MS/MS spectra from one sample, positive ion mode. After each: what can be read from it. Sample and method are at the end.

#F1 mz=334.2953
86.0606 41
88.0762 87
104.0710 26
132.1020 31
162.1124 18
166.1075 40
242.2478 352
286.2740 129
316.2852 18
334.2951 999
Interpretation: Ion formula C18H40NO4+; adduct and structure open. (p = 0.99). RT = 528 s.
Annotated peaks: 86.0606 = C4H8NO+; 88.0762 = C4H10NO+; 104.0710 = C4H10NO2+; 132.1020 = C6H14NO2+; 162.1124 = C7H16NO3+ (C11H24O lost); 166.1075 = C6H16NO4+ (C12H24 lost); 242.2478 = C15H32NO+ (C3H8O3 lost); 286.2740 = C17H36NO2+ (CH4O2 lost); 316.2852 = C18H38NO3+ (H2O lost); 334.2951 = precursor

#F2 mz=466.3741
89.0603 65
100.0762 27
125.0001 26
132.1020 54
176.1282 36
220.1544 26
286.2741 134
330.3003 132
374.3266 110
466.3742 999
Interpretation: Ion formula C24H52NO7+; adduct and structure open. (p = 0.91). RT = 526 s.
Annotated peaks: 100.0762 = C5H10NO+; 132.1020 = C6H14NO2+; 176.1282 = C8H18NO3+; 220.1544 = C10H22NO4+; 286.2741 = C17H36NO2+ (C7H16O5 lost); 330.3003 = C19H40NO3+ (C5H12O4 lost); 374.3266 = C21H44NO4+ (C3H8O3 lost); 466.3742 = precursor

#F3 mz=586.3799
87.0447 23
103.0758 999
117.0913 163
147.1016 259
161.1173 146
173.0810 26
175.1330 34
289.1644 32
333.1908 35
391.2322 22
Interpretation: C27H56NO12+; most likely C27H52O12 as [M+NH4]+. No structure assigned. (p = 0.99). RT = 527 s.
Annotated peaks: 103.0758 = C5H11O2+; 117.0913 = C6H13O2+; 147.1016 = C7H15O3+; 161.1173 = C8H17O3+

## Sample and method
Source given for the study: environmental samples
Instrument: Q Exactive
Preparation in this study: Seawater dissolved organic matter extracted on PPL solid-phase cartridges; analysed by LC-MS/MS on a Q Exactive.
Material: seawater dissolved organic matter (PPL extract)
Extract: PPL solid phase extraction
Setting: coastal survey (MBHUI)
Data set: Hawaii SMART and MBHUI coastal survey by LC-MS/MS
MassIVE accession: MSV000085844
